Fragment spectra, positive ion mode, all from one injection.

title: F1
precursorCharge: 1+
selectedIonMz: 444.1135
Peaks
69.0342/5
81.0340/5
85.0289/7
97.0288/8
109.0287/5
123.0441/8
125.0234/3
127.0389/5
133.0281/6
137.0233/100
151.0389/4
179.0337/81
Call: C18H22NO12+; most likely C18H18O12 as [M+NH4]+. No structure assigned. Estimated probability 0.91. Energy setting: 27.5.
Fragment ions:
179.0337 C9H7O4+
137.0233 C7H5O3+
133.0281 C8H5O2+
127.0389 C6H7O3+
123.0441 C7H7O2+
109.0287 C6H5O2+
97.0288 C5H5O2+
85.0289 C4H5O2+
81.0340 C5H5O+
69.0342 C4H5O+

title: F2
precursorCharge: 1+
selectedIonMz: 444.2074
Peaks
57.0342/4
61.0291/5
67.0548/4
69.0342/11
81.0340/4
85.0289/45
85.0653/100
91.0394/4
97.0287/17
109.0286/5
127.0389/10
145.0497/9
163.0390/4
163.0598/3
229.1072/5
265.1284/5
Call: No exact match. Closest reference: Glucopyranoside, alpha-D-glucopyranosyl, 3-(2-methylpropanoate), CC(C)C(=O)OC1C(O)C(CO)OC(OC2OC(CO)C(O)C(O)C2O)C1O ([M+NH4]+ 430.1919), shifted by +14.0157 (+CH2). 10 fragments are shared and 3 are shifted. That gives C17H30O12 ([M+NH4]+). The link is tentative. Energy setting: 27.5.
Fragment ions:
145.0497 C6H9O4+
127.0389 C6H7O3+
109.0286 C6H5O2+
97.0287 C5H5O2+
85.0653 C5H9O+
85.0289 C4H5O2+
81.0340 C5H5O+
69.0342 C4H5O+
67.0548 C5H7+
61.0291 C2H5O2+
57.0342 C3H5O+

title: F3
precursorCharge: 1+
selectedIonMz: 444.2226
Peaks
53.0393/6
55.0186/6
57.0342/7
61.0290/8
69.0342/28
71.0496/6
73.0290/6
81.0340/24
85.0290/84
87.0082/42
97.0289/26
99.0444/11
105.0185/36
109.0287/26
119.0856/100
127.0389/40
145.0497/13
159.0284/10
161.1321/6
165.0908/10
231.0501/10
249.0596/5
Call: C21H34NO9+; most likely C21H30O9 as [M+NH4]+. No structure assigned. Estimated probability 0.91. Energy setting: 27.5.
Fragment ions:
231.0501 C9H11O7+
165.0908 C10H13O2+
161.1321 C12H17+
159.0284 C6H7O5+
145.0497 C6H9O4+
127.0389 C6H7O3+
119.0856 C9H11+
109.0287 C6H5O2+
105.0185 C3H5O4+
99.0444 C5H7O2+
97.0289 C5H5O2+
87.0082 C3H3O3+
85.0290 C4H5O2+
81.0340 C5H5O+
73.0290 C3H5O2+
71.0496 C4H7O+
69.0342 C4H5O+
61.0290 C2H5O2+
57.0342 C3H5O+
55.0186 C3H3O+
53.0393 C4H5+

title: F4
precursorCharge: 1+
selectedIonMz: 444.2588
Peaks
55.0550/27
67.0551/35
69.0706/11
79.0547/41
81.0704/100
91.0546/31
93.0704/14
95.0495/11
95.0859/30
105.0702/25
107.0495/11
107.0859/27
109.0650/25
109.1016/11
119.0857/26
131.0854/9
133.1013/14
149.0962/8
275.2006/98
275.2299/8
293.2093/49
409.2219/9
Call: C22H38NO8+; most likely C22H34O8 as [M+NH4]+. No structure assigned. Estimated probability 0.92. Energy setting: 27.5.
Fragment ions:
409.2219 C22H33O7+ (H2O + NH3 lost)
275.2006 C18H27O2+
149.0962 C10H13O+
133.1013 C10H13+
131.0854 C10H11+
119.0857 C9H11+
109.1016 C8H13+
109.0650 C7H9O+
107.0859 C8H11+
107.0495 C7H7O+
105.0702 C8H9+
95.0859 C7H11+
95.0495 C6H7O+
93.0704 C7H9+
91.0546 C7H7+
81.0704 C6H9+
79.0547 C6H7+
69.0706 C5H9+
67.0551 C5H7+
55.0550 C4H7+

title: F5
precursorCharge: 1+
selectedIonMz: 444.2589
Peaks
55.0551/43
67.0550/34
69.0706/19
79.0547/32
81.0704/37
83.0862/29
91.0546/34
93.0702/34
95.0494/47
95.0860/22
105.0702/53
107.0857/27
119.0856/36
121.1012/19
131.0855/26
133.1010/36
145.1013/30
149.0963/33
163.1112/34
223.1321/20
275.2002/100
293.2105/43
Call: C22H38NO8+; most likely C22H34O8 as [M+NH4]+. No structure assigned. Estimated probability 0.93. Energy setting: 27.5.
Fragment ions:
293.2105 C18H29O3+
275.2002 C18H27O2+
223.1321 C13H19O3+
163.1112 C11H15O+
149.0963 C10H13O+
145.1013 C11H13+
133.1010 C10H13+
131.0855 C10H11+
121.1012 C9H13+
119.0856 C9H11+
107.0857 C8H11+
105.0702 C8H9+
95.0860 C7H11+
95.0494 C6H7O+
93.0702 C7H9+
91.0546 C7H7+
83.0862 C6H11+
81.0704 C6H9+
79.0547 C6H7+
69.0706 C5H9+
67.0550 C5H7+
55.0551 C4H7+

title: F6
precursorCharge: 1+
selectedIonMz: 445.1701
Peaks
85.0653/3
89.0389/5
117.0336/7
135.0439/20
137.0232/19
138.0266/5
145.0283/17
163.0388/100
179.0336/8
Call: C20H29O11+; most likely C20H28O11 as [M+H]+. No structure assigned. Estimated probability 0.99. Energy setting: 27.5.
Fragment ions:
179.0336 C9H7O4+
163.0388 C9H7O3+
145.0283 C9H5O2+
137.0232 C7H5O3+
135.0439 C8H7O2+
117.0336 C8H5O+
89.0389 C7H5+

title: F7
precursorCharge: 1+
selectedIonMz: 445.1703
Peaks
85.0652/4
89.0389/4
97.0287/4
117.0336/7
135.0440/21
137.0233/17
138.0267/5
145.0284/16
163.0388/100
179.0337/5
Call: C20H29O11+; most likely C20H28O11 as [M+H]+. No structure assigned. Estimated probability 0.99. Energy setting: 27.5.
Fragment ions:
179.0337 C9H7O4+
163.0388 C9H7O3+
145.0284 C9H5O2+
137.0233 C7H5O3+
135.0440 C8H7O2+
117.0336 C8H5O+
89.0389 C7H5+

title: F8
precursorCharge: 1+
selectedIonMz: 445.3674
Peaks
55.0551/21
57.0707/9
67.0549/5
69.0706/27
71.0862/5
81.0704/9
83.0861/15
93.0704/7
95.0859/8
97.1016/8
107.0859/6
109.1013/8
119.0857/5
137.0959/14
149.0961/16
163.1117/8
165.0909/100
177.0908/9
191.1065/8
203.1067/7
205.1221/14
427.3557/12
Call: Ion formula C29H49O3+; adduct and structure open. Estimated probability 1.00. Energy setting: 27.5.
Fragment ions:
205.1221 C13H17O2+
203.1067 C13H15O2+
191.1065 C12H15O2+
177.0908 C11H13O2+
165.0909 C10H13O2+
163.1117 C11H15O+
149.0961 C10H13O+
137.0959 C9H13O+
119.0857 C9H11+
109.1013 C8H13+
107.0859 C8H11+
97.1016 C7H13+
95.0859 C7H11+
93.0704 C7H9+
83.0861 C6H11+
81.0704 C6H9+
71.0862 C5H11+
69.0706 C5H9+
67.0549 C5H7+
57.0707 C4H9+
55.0551 C4H7+

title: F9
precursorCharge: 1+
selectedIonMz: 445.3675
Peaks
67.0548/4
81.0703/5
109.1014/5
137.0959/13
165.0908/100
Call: Ion formula C29H49O3+; adduct and structure open. Estimated probability 0.99. Energy setting: 27.5.
Fragment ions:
165.0908 C10H13O2+
137.0959 C9H13O+
109.1014 C8H13+
81.0703 C6H9+

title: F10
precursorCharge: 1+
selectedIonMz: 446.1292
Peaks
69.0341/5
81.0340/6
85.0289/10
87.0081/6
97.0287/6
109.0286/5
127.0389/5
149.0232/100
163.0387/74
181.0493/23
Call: C18H24NO12+; most likely C18H20O12 as [M+NH4]+. No structure assigned. Estimated probability 0.99. Energy setting: 27.5.
Ranked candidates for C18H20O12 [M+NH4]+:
COC(=O)c1ccccc1C(=O)OC1OC(COC(=O)CC(=O)O)C(O)C(O)C1O (in silico) 0.16
none of these 0.84
Fragment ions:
181.0493 C9H9O4+
163.0387 C9H7O3+
149.0232 C8H5O3+
127.0389 C6H7O3+
109.0286 C6H5O2+
97.0287 C5H5O2+
87.0081 C3H3O3+
85.0289 C4H5O2+
81.0340 C5H5O+
69.0341 C4H5O+

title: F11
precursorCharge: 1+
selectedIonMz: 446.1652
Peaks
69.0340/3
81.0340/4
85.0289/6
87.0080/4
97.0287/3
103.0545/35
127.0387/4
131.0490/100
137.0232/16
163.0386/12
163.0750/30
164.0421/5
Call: C19H28NO11+; most likely C19H24O11 as [M+NH4]+. No structure assigned. Estimated probability 0.96. Energy setting: 27.5.
Ranked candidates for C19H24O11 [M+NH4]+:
COc1cc(C=CCO)ccc1OC1OC(COC(=O)CC(=O)O)C(O)C(O)C1O (in silico) 0.16
COc1cc(C=CCOC2OC(COC(=O)CC(=O)O)C(O)C(O)C2O)ccc1O (in silico) 0.03
none of these 0.81
Fragment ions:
163.0750 C10H11O2+
163.0386 C9H7O3+
137.0232 C7H5O3+
131.0490 C9H7O+
103.0545 C8H7+
85.0289 C4H5O2+
81.0340 C5H5O+

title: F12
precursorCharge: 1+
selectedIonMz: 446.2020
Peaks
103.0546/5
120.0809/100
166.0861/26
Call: Formula only (level 4): ion C20H32NO10+; adduct uncertain. Energy setting: 27.5.
Fragment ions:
166.0861 C9H12NO2+
103.0546 C8H7+

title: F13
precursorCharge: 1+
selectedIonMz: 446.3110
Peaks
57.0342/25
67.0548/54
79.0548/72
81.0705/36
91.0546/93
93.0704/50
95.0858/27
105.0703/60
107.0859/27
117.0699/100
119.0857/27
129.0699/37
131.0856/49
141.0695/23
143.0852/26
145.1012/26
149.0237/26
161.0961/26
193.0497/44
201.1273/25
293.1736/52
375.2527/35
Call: C23H44NO7+; most likely C23H40O7 as [M+NH4]+. No structure assigned. Estimated probability 0.98. Energy setting: 27.5.
Fragment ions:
375.2527 C23H35O4+ (H9NO3 lost)
201.1273 C14H17O+
193.0497 C10H9O4+
161.0961 C11H13O+
149.0237 C8H5O3+
145.1012 C11H13+
143.0852 C11H11+
141.0695 C11H9+
131.0856 C10H11+
129.0699 C10H9+
119.0857 C9H11+
117.0699 C9H9+
107.0859 C8H11+
105.0703 C8H9+
95.0858 C7H11+
93.0704 C7H9+
91.0546 C7H7+
81.0705 C6H9+
79.0548 C6H7+
67.0548 C5H7+
57.0342 C3H5O+

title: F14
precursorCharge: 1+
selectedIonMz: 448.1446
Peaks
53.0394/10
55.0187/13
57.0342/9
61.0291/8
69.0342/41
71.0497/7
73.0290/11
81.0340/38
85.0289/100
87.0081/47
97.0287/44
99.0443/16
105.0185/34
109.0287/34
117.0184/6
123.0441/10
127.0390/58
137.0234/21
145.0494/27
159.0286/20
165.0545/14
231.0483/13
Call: C18H26NO12+; most likely C18H22O12 as [M+NH4]+. No structure assigned. Estimated probability 0.99. Energy setting: 27.5.
Fragment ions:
165.0545 C9H9O3+
159.0286 C6H7O5+
145.0494 C6H9O4+
137.0234 C7H5O3+
127.0390 C6H7O3+
123.0441 C7H7O2+
117.0184 C4H5O4+
109.0287 C6H5O2+
105.0185 C3H5O4+
99.0443 C5H7O2+
97.0287 C5H5O2+
87.0081 C3H3O3+
85.0289 C4H5O2+
81.0340 C5H5O+
73.0290 C3H5O2+
71.0497 C4H7O+
69.0342 C4H5O+
61.0291 C2H5O2+
57.0342 C3H5O+
55.0187 C3H3O+
53.0394 C4H5+

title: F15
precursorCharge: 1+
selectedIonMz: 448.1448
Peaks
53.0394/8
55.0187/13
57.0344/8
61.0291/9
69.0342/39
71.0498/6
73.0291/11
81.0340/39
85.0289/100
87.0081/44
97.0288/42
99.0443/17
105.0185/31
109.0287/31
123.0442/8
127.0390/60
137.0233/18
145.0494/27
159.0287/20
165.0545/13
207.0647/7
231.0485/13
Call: C18H26NO12+; most likely C18H22O12 as [M+NH4]+. No structure assigned. Estimated probability 0.99. Energy setting: 27.5.
Fragment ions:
207.0647 C11H11O4+
165.0545 C9H9O3+
159.0287 C6H7O5+
145.0494 C6H9O4+
137.0233 C7H5O3+
127.0390 C6H7O3+
123.0442 C7H7O2+
109.0287 C6H5O2+
105.0185 C3H5O4+
99.0443 C5H7O2+
97.0288 C5H5O2+
87.0081 C3H3O3+
85.0289 C4H5O2+
81.0340 C5H5O+
73.0291 C3H5O2+
71.0498 C4H7O+
69.0342 C4H5O+
61.0291 C2H5O2+
57.0344 C3H5O+
55.0187 C3H3O+
53.0394 C4H5+

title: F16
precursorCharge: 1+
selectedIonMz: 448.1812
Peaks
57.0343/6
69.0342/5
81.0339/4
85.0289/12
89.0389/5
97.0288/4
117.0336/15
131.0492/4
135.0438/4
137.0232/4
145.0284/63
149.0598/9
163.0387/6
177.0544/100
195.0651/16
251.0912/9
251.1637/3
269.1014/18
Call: C19H30NO11+; most likely C19H26O11 as [M+NH4]+. No structure assigned. Estimated probability 0.93. Energy setting: 27.5.
Fragment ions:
269.1014 C13H17O6+
251.0912 C13H15O5+
195.0651 C10H11O4+
177.0544 C10H9O3+
163.0387 C9H7O3+
149.0598 C9H9O2+
145.0284 C9H5O2+
137.0232 C7H5O3+
117.0336 C8H5O+
89.0389 C7H5+
85.0289 C4H5O2+
69.0342 C4H5O+
57.0343 C3H5O+

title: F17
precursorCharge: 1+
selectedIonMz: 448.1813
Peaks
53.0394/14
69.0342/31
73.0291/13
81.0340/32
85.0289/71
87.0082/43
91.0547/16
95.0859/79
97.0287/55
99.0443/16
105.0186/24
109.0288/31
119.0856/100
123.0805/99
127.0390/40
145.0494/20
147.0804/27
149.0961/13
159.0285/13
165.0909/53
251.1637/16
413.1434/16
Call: C19H30NO11+; most likely C19H26O11 as [M+NH4]+. No structure assigned. Estimated probability 0.99. Energy setting: 27.5.
Fragment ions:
413.1434 C19H25O10+ (H2O + NH3 lost)
251.1637 C15H23O3+
165.0909 C10H13O2+
159.0285 C6H7O5+
149.0961 C10H13O+
147.0804 C10H11O+
145.0494 C6H9O4+
127.0390 C6H7O3+
123.0805 C8H11O+
119.0856 C9H11+
109.0288 C6H5O2+
105.0186 C3H5O4+
99.0443 C5H7O2+
97.0287 C5H5O2+
95.0859 C7H11+
91.0547 C7H7+
87.0082 C3H3O3+
85.0289 C4H5O2+
81.0340 C5H5O+
73.0291 C3H5O2+
69.0342 C4H5O+
53.0394 C4H5+

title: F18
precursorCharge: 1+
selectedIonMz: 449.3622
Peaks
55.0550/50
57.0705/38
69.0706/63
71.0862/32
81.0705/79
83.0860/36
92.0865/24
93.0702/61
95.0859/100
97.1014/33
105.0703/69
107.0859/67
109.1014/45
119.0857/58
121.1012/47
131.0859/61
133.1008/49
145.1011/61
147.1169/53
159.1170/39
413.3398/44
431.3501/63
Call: Ion formula C28H49O4+; adduct and structure open. Estimated probability 1.00. Energy setting: 27.5.
Fragment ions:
159.1170 C12H15+
147.1169 C11H15+
145.1011 C11H13+
133.1008 C10H13+
131.0859 C10H11+
121.1012 C9H13+
119.0857 C9H11+
109.1014 C8H13+
107.0859 C8H11+
105.0703 C8H9+
97.1014 C7H13+
95.0859 C7H11+
93.0702 C7H9+
83.0860 C6H11+
81.0705 C6H9+
71.0862 C5H11+
69.0706 C5H9+
57.0705 C4H9+
55.0550 C4H7+

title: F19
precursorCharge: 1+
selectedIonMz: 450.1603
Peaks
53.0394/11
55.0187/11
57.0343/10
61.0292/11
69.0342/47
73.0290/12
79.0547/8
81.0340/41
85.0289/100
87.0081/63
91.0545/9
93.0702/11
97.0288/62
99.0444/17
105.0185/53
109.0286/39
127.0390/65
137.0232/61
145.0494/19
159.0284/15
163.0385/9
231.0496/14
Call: C18H28NO12+; most likely C18H24O12 as [M+NH4]+. No structure assigned. Estimated probability 0.81. Energy setting: 27.5.
Fragment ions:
231.0496 C9H11O7+
163.0385 C9H7O3+
159.0284 C6H7O5+
145.0494 C6H9O4+
137.0232 C7H5O3+
127.0390 C6H7O3+
109.0286 C6H5O2+
105.0185 C3H5O4+
99.0444 C5H7O2+
97.0288 C5H5O2+
93.0702 C7H9+
91.0545 C7H7+
87.0081 C3H3O3+
85.0289 C4H5O2+
81.0340 C5H5O+
79.0547 C6H7+
73.0290 C3H5O2+
69.0342 C4H5O+
61.0292 C2H5O2+
57.0343 C3H5O+
55.0187 C3H3O+
53.0394 C4H5+

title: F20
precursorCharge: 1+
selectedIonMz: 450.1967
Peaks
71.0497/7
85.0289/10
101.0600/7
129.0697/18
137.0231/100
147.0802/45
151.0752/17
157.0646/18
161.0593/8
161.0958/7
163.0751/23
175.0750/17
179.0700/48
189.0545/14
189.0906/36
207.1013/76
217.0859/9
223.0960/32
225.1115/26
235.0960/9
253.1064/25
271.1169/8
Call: C19H32NO11+; most likely C19H28O11 as [M+NH4]+. No structure assigned. Estimated probability 0.94. Energy setting: 27.5.
Fragment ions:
271.1169 C13H19O6+
253.1064 C13H17O5+
235.0960 C13H15O4+
225.1115 C12H17O4+
223.0960 C12H15O4+
217.0859 C13H13O3+
207.1013 C12H15O3+
189.0906 C12H13O2+
189.0545 C11H9O3+
179.0700 C10H11O3+
175.0750 C11H11O2+
163.0751 C10H11O2+
161.0958 C11H13O+
161.0593 C10H9O2+
157.0646 C11H9O+
151.0752 C9H11O2+
147.0802 C10H11O+
137.0231 C7H5O3+
129.0697 C10H9+
101.0600 C5H9O2+
85.0289 C4H5O2+
71.0497 C4H7O+

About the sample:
Source given for the study: Alsophila spinulosa
Instrument: Q Exactive
Study: Reference metabolome of Alsophila spinulosa, several tissues, redundant spectra removed
